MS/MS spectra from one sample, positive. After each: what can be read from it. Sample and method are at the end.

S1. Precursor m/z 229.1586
109.1012:100[C8H13+] 229.1590:79[C16H21O+ precursor] 67.0546:59[C5H7+] 173.1174:27 211.1482:22[C16H19+ (loss of H2O)] 169.1012:16[C13H13+ (loss of C3H8O)] 57.0339:13[C3H5O+] 155.1067:12 159.0806:10[C11H11O+ (loss of C5H10)] 119.0856:10[C9H11+] 95.0856:9[C7H11+] 81.0700:8[C6H9+] 185.1323:7[C14H17+ (loss of C2H4O)] 187.1118:6[C13H15O+ (loss of C3H6)]
ID: Ion formula C16H21O+; adduct and structure open. Retention time: 3.7 min.

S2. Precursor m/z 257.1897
121.1012:100[C9H13+] 257.1898:70[C18H25O+ precursor] 135.0804:51[C9H11O+] 199.1481:41[C15H19+ (loss of C3H6O)] 93.0699:28[C7H9+] 173.1325:25[C13H17+ (loss of C5H8O)] 107.0855:22[C8H11+] 119.0855:21[C9H11+] 157.1012:20[C12H13+] 145.1012:17[C11H13+] 95.0856:15[C7H11+] 109.1012:15[C8H13+] 159.1169:15[C12H15+ (loss of C6H10O)] 239.1795:14[C18H23+ (loss of H2O)]
ID: Ion formula C18H25O+; adduct and structure open. Likely class: Prenol lipids. Retention time: 3.7 min.

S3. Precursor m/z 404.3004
229.1435:100[C12H21O4+] 109.1012:65[C8H13+] 67.0546:48[C5H7+] 173.1175:43[C9H17O3+] 81.0700:39[C6H9+] 269.1743:31 93.0699:30[C7H9+] 277.2159:28[C18H29O2+] 95.0855:28[C7H11+] 351.2534:26[C21H35O4+ (loss of 2 H2O + NH3)] 99.0805:25[C6H11O+] 71.0858:22[C5H11+] 107.0856:20[C8H11+] 151.1117:20[C10H15O+]
ID: Likely formula C21H38O6 ([M+NH4]+, ion C21H42NO6+). Retention time: 3.7 min.

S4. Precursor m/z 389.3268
81.0700:100[C6H9+] 95.0856:86[C7H11+] 335.2943:64[C22H39O2+ (loss of 3 H2O)] 67.0546:60[C5H7+] 57.0704:53 109.1012:51[C8H13+] 121.1012:43[C9H13+] 93.0700:34[C7H9+] 107.0855:29[C8H11+] 317.2837:26[C22H37O+ (loss of H8O4)] 123.1168:25[C9H15+] 127.1118:25 83.0856:25[C6H11+] 135.1168:24[C10H15+]
ID: Level 3: related to the [M+H]+ ion of 13,14-dihydro Prostaglandin F1-alpha, CCCCCC(O)CCC1C(O)CC(O)C1CCCCCCC(=O)O, with +C2H6 (+30.0470 Da). That gives C22H44O5 ([M+H]+). The scaffold is a hypothesis. Retention time: 3.7 min.

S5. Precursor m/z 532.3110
231.1743:100[C16H23O+] 213.1638:88[C16H21+] 189.1637:78[C14H21+] 147.1168:59[C11H15+] 175.0602:56[C7H11O5+] 133.1012:53[C10H13+] 97.0284:43[C5H5O2+] 171.1168:42[C13H15+] 95.0855:41[C7H11+] 93.0699:40[C7H9+] 119.0855:38[C9H11+] 129.0547:35[C6H9O3+] 121.1012:31[C9H13+] 157.1012:30[C12H13+]
ID: Likely formula C26H42O10 ([M+NH4]+, ion C26H46NO10+). Retention time: 3.7 min.

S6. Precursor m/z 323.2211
231.1744:100[C16H23O+ (loss of C3H8O3)] 213.1638:73[C16H21+] 189.1638:67[C14H21+] 147.1168:42[C11H15+] 133.1012:35[C10H13+] 171.1169:30[C13H15+] 203.1796:27[C15H23+] 119.0855:24[C9H11+] 157.1012:22[C12H13+] 81.0700:21[C6H9+] 95.0855:21[C7H11+] 323.2214:20[C19H31O4+ precursor] 93.0699:20[C7H9+] 121.1012:18[C9H13+]
ID: Ion formula C19H31O4+; adduct and structure open. Retention time: 3.7 min.

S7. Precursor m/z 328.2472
93.0699:100[C7H9+] 109.1012:88[C8H13+] 81.0700:82[C6H9+] 107.0855:80[C8H11+] 67.0546:80[C5H7+] 121.1012:73[C9H13+] 79.0544:70[C6H7+] 95.0855:69[C7H11+] 119.0855:59[C9H11+] 133.1011:58[C10H13+] 91.0542:49[C7H7+] 105.0699:46[C8H9+] 275.2001:45[C18H27O2+ (loss of 2 H2O + NH3)] 173.1171:41[C9H17O3+]
ID: Likely formula C18H30O4 ([M+NH4]+, ion C18H34NO4+). Retention time: 3.7 min.

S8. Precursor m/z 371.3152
81.0700:100[C6H9+] 95.0855:98[C7H11+] 67.0546:67[C5H7+] 109.1012:58[C8H13+] 121.1012:48[C9H13+] 353.2691:47 93.0699:43[C7H9+] 107.0855:42[C8H11+] 69.0702:41[C5H9+] 89.0598:40 135.1168:38[C10H15+] 71.0858:38[C5H11+] 99.0805:36[C6H11O+] 335.2198:34
ID: Likely formula C22H42O4 ([M+H]+, ion C22H43O4+). Retention time: 3.7 min.

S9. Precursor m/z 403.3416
95.0855:100[C7H11+] 81.0700:93[C6H9+] 349.3103:91[C23H41O2+ (loss of 3 H2O)] 57.0703:57[C4H9+] 109.1012:55[C8H13+] 121.1012:46[C9H13+] 67.0546:40[C5H7+] 83.0856:38[C6H11+] 93.0699:35[C7H9+] 135.1168:34[C10H15+] 107.0855:33[C8H11+] 331.2992:31[C23H39O+ (loss of H8O4)] 127.1117:28[C8H15O+] 69.0702:24[C5H9+]
ID: Likely formula C23H46O5 ([M+H]+, ion C23H47O5+). Retention time: 3.7 min.

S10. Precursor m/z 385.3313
95.0856:100[C7H11+] 81.0700:94[C6H9+] 67.0546:48[C5H7+] 349.3104:47 57.0704:45[C4H9+] 109.1012:44[C8H13+] 121.1012:42[C9H13+] 69.0702:38[C5H9+] 93.0699:36[C7H9+] 107.0855:31[C8H11+] 83.0857:30[C6H11+] 135.1168:29[C10H15+] 97.1012:23[C7H13+] 119.0856:21[C9H11+]
ID: Level 3: related to MG 24:1, with -C4H8 (-56.0626 Da). So [M+H]+ of C23H44O4. Reads as C4H8 fewer (shorter chain). The scaffold is a hypothesis. Retention time: 3.8 min.

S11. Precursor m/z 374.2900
173.1174:100[C9H17O3+] 187.1329:73[C10H19O3+] 107.0855:63[C8H11+] 71.0494:63[C4H7O+] 109.1012:50[C8H13+] 275.2001:49[C18H27O2+ (loss of C2H13NO3)] 125.0961:46[C8H13O+] 241.1797:45[C14H25O3+] 81.0700:43[C6H9+] 155.1067:43[C9H15O2+] 93.0699:39[C7H9+] 159.1169:38[C12H15+] 95.0855:35[C7H11+] 177.1274:34[C12H17O+]
ID: Likely formula C20H36O5 ([M+NH4]+, ion C20H40NO5+). Retention time: 3.8 min.

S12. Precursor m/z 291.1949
291.1953:100[C18H27O3+ precursor] 93.0699:71[C7H9+] 107.0856:58[C8H11+] 81.0701:55[C6H9+] 121.1012:53[C9H13+] 135.1168:52[C10H15+] 79.0544:42[C6H7+] 149.1326:39[C11H17+] 95.0855:34[C7H11+] 273.1847:33[C18H25O2+ (loss of H2O)] 119.0856:31[C9H11+] 67.0546:31[C5H7+] 105.0701:29[C8H9+] 147.1169:27[C11H15+]
ID: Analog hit: FA 18:3;O | [M+H-H2O]+ | delta +13.9793 | +O -H2. Ion formula C18H27O3+. Reads as CH2 oxidized to a carbonyl. The link is tentative. Retention time: 3.9 min.

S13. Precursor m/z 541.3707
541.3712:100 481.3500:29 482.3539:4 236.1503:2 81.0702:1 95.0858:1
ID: No confident match or formula. Retention time: 3.9 min.

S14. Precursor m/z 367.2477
367.2469:100[C21H35O5+ precursor] 293.2109:100[C18H29O3+ (loss of C3H6O2)] 95.0856:94[C7H11+] 81.0700:93[C6H9+] 67.0546:65[C5H7+] 133.1012:61[C10H13+] 109.1012:60[C8H13+] 93.0699:56[C7H9+] 121.1012:47[C9H13+] 69.0702:46[C5H9+] 107.0856:44[C8H11+] 71.0858:39[C5H11+] 275.2000:37[C18H27O2+ (loss of C3H8O3)] 83.0857:34[C6H11+]
ID: Ion formula C21H35O5+; adduct and structure open. Retention time: 3.9 min.

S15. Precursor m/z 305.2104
273.1847:100 81.0701:64[C6H9+] 305.2107:60[C19H29O3+ precursor] 131.0855:57[C10H11+] 145.1012:54[C11H13+] 119.0856:50[C9H11+] 91.0543:44[C7H7+] 93.0699:43[C7H9+] 135.0804:43[C9H11O+] 105.0699:43[C8H9+] 125.0961:38[C8H13O+] 79.0544:37[C6H7+] 107.0856:36[C8H11+] 95.0856:36[C7H11+]
ID: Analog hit: FA 18:3;O2 | [M+H-H2O]+ | delta +12.0000 | +C. Ion formula C19H29O3+. The formula is firmer than the structure. Retention time: 3.9 min.

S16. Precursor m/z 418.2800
323.2215:100[C19H31O4+ (loss of C2H9NO3)] 383.2430:47[C21H35O6+ (loss of H2O + NH3)] 305.2106:36[C19H29O3+] 81.0700:13[C6H9+] 95.0855:13[C7H11+] 324.2245:9 109.1013:8[C8H13+] 369.2267:8[C20H33O6+ (loss of CH7NO)] 135.1169:7[C10H15+] 121.1013:6[C9H13+] 351.2165:6[C20H31O5+ (loss of CH9NO2)] 67.0546:6[C5H7+] 83.0856:6[C6H11+] 205.0497:6[C11H9O4+]
ID: Formula C21H36O7 ([M+NH4]+), rings plus double bonds: 4. No structure assigned. Retention time: 4.0 min.

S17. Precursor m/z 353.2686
81.0701:100[C6H9+] 261.2212:85[C18H29O+ (loss of C3H8O3)] 95.0856:81[C7H11+] 293.1013:77 294.1048:60 67.0546:58[C5H7+] 93.0699:55[C7H9+] 233.0809:55 109.1013:50[C8H13+] 121.1012:45[C9H13+] 107.0856:45[C8H11+] 243.2106:38[C18H27+] 135.1168:38[C10H15+] 71.0858:34[C5H11+]
ID: Ion formula C21H37O4+; adduct and structure open. Retention time: 4.0 min.

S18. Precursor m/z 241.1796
71.0495:100[C4H7O+] 81.0701:32[C6H9+] 159.1169:24[C12H15+ (loss of C2H10O3)] 93.0699:22[C7H9+] 135.1168:21[C10H15+] 95.0855:19[C7H11+] 67.0546:16[C5H7+] 149.1325:12[C11H17+ (loss of C3H8O3)] 177.1275:10[C12H17O+ (loss of C2H8O2)] 133.1012:9 79.0544:8[C6H7+] 131.0855:7[C10H11+] 117.0699:7[C9H9+] 107.0856:7[C8H11+]
ID: Ion formula C14H25O3+; adduct and structure open. Retention time: 4.0 min.

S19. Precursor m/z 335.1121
293.1016:100[C15H17O6+ (loss of C2H2O)] 233.0809:96[C13H13O4+] 251.0912:7[C13H15O5+ (loss of C4H4O2)] 294.1049:6 215.0703:6[C13H11O3+] 234.0842:5 191.0702:5[C11H11O3+] 261.0754:5[C14H13O5+ (loss of C3H6O2)] 275.0910:3 219.0652:3 247.0962:3
ID: Likely formula C17H18O7 ([M+H]+, ion C17H19O7+). Retention time: 4.0 min.
Ranked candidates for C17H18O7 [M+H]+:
(3,4,7-trimethoxy-2-oxo-6-prop-2-enylchromen-5-yl) acetate, C=CCc1c(OC)cc2oc(=O)c(OC)c(OC)c2c1OC(C)=O: 0.11
other: 0.89

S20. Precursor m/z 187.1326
109.1013:100[C8H13+ (loss of C2H6O3)] 67.0546:60[C5H7+] 173.1174:21[C9H17O3+ (loss of CH2)] 155.1067:8[C9H15O2+ (loss of CH4O)] 95.0856:7[C7H11+ (loss of C3H8O3)] 119.0856:7[C9H11+ (loss of CH8O3)] 83.0857:6[C6H11+] 81.0701:6[C6H9+] 59.0496:5[C3H7O+] 137.0962:5[C9H13O+ (loss of CH6O2)] 110.1045:4 91.0542:3 111.0805:3 55.0547:3
ID: Likely formula C10H18O3 ([M+H]+, ion C10H19O3+). Retention time: 4.0 min.
Ranked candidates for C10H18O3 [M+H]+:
Methyl 9-oxononanoate, COC(=O)CCCCCCCC=O: 0.33
other: 0.67

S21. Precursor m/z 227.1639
81.0701:100[C6H9+] 149.1326:97[C11H17+ (loss of C2H6O3)] 93.0700:73[C7H9+] 67.0546:71[C5H7+] 159.1169:40[C12H15+ (loss of CH8O3)] 107.0856:36[C8H11+] 95.0855:32[C7H11+] 121.1012:28[C9H13+] 195.1380:28 135.1168:27[C10H15+ (loss of C3H8O3)] 79.0544:25[C6H7+] 71.0494:22[C4H7O+] 97.0648:20[C6H9O+] 83.0856:19[C6H11+]
ID: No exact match. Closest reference: Dodecanedioic acid, O=C(O)CCCCCCCCCCC(=O)O ([M+H-H2O]+ 213.1485), shifted by +14.0157 (+CH2). That gives C13H23O3+. Suggests one more CH2 (methylated form or homolog). The link is tentative. Retention time: 4.0 min.

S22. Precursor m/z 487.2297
487.2304:100[C25H36NaO8+ precursor] 387.2143:43[C21H32NaO5+] 388.2178:5 123.0052:4[C4H4NaO3+] 345.2039:3[C19H30NaO4+] 215.0550:2[C9H11O6+]
ID: Likely formula C25H36O8 ([M+Na]+, ion C25H36NaO8+). Retention time: 4.1 min.

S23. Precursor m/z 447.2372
125.0233:100[C6H5O3+] 69.0338:80[C4H5O+] 93.0699:79[C7H9+] 79.0544:73[C6H7+] 103.0389:59[C4H7O3+] 97.0284:54[C5H5O2+] 105.0699:48[C8H9+] 67.0546:47[C5H7+] 119.0855:47[C9H11+] 91.0542:47[C7H7+] 81.0700:45[C6H9+] 95.0855:45[C7H11+] 57.0340:45[C3H5O+] 121.1012:40[C9H13+]
ID: Ion formula C25H35O7+; adduct and structure open. Retention time: 4.1 min.

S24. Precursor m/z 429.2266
103.0390:100[C4H7O3+] 57.0340:92[C3H5O+] 429.2274:87[C25H33O6+ precursor] 81.0336:73[C5H5O+] 91.0542:66[C7H7+] 93.0699:65[C7H9+] 105.0699:63[C8H9+] 79.0544:57[C6H7+] 119.0855:57[C9H11+] 131.0855:56[C10H11+] 145.1012:49[C11H13+] 67.0546:47[C5H7+] 81.0700:46[C6H9+] 117.0699:46[C9H9+]
ID: Ion formula C25H33O6+; adduct and structure open. Retention time: 4.1 min.

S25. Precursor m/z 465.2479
103.0390:100[C4H7O3+] 369.1948:85 213.1639:79[C16H21+] 69.0338:70[C4H5O+] 189.1636:67[C14H21+] 351.1840:63 333.2057:63[C20H29O4+] 157.0497:59[C7H9O4+] 57.0340:56[C3H5O+] 93.0699:54[C7H9+] 231.1743:53[C16H23O+] 119.0856:52[C9H11+] 97.0285:50[C5H5O2+] 133.1012:49[C10H13+]
ID: Ion formula C25H37O8+; adduct and structure open. Retention time: 4.1 min.

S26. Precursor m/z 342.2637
107.0855:100[C8H11+] 275.2001:57[C18H27O2+ (loss of CH9NO2)] 125.0961:57[C8H13O+] 203.1274:40[C10H19O4+] 97.1012:38[C7H13+] 93.0699:32[C7H9+] 119.0855:30[C9H11+] 105.0699:26[C8H9+] 147.1168:25[C11H15+] 289.2157:25[C19H29O2+ (loss of 2 H2O + NH3)] 79.0544:25[C6H7+] 95.0855:24[C7H11+] 159.1169:24[C12H15+] 133.1012:24[C10H13+]
ID: Ion formula C19H36NO4+; adduct and structure open. Retention time: 4.1 min.

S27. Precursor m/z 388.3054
81.0700:100[C6H9+] 95.0855:93[C7H11+] 93.0699:86[C7H9+] 277.2155:85[C18H29O2+] 121.1011:80[C9H13+] 67.0545:75[C5H7+] 107.0855:69[C8H11+] 109.1011:64[C8H13+] 133.1011:58[C10H13+] 147.1168:49[C11H15+] 113.0960:49[C7H13O+] 79.0544:46[C6H7+] 278.2193:46 135.1167:43[C10H15+]
ID: Ion formula C21H42NO5+; adduct and structure open. Retention time: 4.1 min.

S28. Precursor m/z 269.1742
81.0700:100[C6H9+] 269.1739:86[C15H25O4+ precursor] 93.0699:78[C7H9+] 67.0546:74[C5H7+] 149.1325:66[C11H17+] 159.1168:53[C12H15+] 107.0854:36[C8H11+] 95.0854:36[C7H11+] 121.1012:32[C9H13+] 79.0544:31[C6H7+] 57.0340:28[C3H5O+] 69.0702:27[C5H9+] 177.1275:27[C12H17O+ (loss of C3H8O3)] 91.0543:24[C7H7+]
ID: Ion formula C15H25O4+; adduct and structure open. Retention time: 4.1 min.

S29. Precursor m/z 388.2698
81.0700:100[C6H9+] 93.0699:93[C7H9+] 95.0855:89[C7H11+] 107.0855:83[C8H11+] 109.1012:75[C8H13+] 193.1223:74[C12H17O2+] 67.0546:72[C5H7+] 121.1012:72[C9H13+] 89.0597:68[C4H9O2+] 182.9788:64 73.0650:64[C4H9O+] 95.0493:60[C6H7O+] 133.1009:54[C10H13+] 55.0547:53[C4H7+]
ID: Likely formula C20H34O6 ([M+NH4]+, ion C20H38NO6+). Retention time: 4.1 min.

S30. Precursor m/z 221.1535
95.0491:100[C6H7O+] 221.1537:89[C14H21O2+ precursor] 93.0699:80[C7H9+] 81.0700:55[C6H9+] 107.0855:49[C8H11+] 105.0699:48[C8H9+] 107.0491:47[C7H7O+] 91.0542:46[C7H7+] 179.1430:45[C12H19O+ (loss of C2H2O)] 95.0855:43[C7H11+] 79.0544:40[C6H7+] 119.0855:35[C9H11+] 161.1324:34[C12H17+ (loss of C2H4O2)] 67.0545:32[C5H7+]
ID: Ion formula C14H21O2+; adduct and structure open. Retention time: 4.1 min.

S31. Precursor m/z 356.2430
83.0492:100[C5H7O+] 133.1011:59[C10H13+] 151.1117:40[C10H15O+] 97.0648:37[C6H9O+] 109.1012:26[C8H13+] 107.0855:22[C8H11+] 93.0699:21[C7H9+] 95.0855:20[C7H11+] 81.0700:19[C6H9+] 289.1792:19[C18H25O3+ (loss of CH9NO2)] 67.0545:18[C5H7+] 91.0542:16[C7H7+] 105.0699:15[C8H9+] 123.0804:14[C8H11O+]
ID: Likely formula C19H30O5 ([M+NH4]+, ion C19H34NO5+). Retention time: 4.2 min.

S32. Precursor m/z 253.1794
221.1537:100[C14H21O2+ (loss of CH4O)] 179.1430:66[C12H19O+ (loss of C3H6O2)] 95.0491:60[C6H7O+] 93.0699:40[C7H9+] 107.0491:35[C7H7O+] 105.0699:34[C8H9+] 81.0700:32[C6H9+] 161.1325:32[C12H17+ (loss of C3H8O3)] 185.1324:30[C14H17+ (loss of CH8O3)] 97.0648:29[C6H9O+] 203.1431:29[C14H19O+ (loss of CH6O2)] 119.0855:28[C9H11+] 95.0855:27[C7H11+] 91.0542:26[C7H7+]
ID: Likely formula C15H24O3 ([M+H]+, ion C15H25O3+). Retention time: 4.2 min.

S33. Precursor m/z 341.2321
291.1948:100[C18H27O3+ (loss of CH6O2)] 111.0804:93[C7H11O+] 137.0961:55[C9H13O+] 273.1845:38[C18H25O2+ (loss of CH8O3)] 55.0183:32[C3H3O+] 95.0855:30[C7H11+] 245.1898:27[C17H25O+ (loss of C2H8O4)] 165.0910:26[C10H13O2+] 109.1012:24[C8H13+] 71.0858:23[C5H11+] 99.0804:23[C6H11O+] 305.2103:23[C19H29O3+ (loss of 2 H2O)] 93.0699:23[C7H9+] 119.0855:21[C9H11+]
ID: Ion formula C19H33O5+; adduct and structure open. Retention time: 4.2 min.

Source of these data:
Source given for the study: environmental samples
MS platform: Q Exactive
Preparation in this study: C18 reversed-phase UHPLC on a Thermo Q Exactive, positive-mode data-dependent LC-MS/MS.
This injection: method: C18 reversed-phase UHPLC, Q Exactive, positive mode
Title: EMP 500 Metabolomics
MassIVE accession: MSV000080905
